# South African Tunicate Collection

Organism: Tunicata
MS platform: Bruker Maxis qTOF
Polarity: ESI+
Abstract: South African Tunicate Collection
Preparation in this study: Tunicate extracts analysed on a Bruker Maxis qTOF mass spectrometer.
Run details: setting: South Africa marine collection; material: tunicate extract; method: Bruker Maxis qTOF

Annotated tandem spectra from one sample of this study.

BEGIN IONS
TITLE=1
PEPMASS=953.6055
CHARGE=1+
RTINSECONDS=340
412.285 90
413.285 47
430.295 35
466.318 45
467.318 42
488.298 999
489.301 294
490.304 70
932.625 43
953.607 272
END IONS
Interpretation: Ion formula C52H86N2NaO12+; adduct and structure open. Likely class: Steroids and steroid derivatives.

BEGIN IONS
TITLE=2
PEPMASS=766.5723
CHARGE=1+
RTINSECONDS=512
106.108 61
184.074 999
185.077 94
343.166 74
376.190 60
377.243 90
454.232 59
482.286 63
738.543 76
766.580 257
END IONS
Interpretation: Lipid: PC O-36:5 (C44H80NO7P, [M+H]+).

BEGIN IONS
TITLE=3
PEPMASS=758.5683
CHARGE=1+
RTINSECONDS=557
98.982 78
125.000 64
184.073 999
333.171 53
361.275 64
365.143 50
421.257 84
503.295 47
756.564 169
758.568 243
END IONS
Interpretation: Level 3: PC 34:2 | C42H80NO8P | [M+H]+.
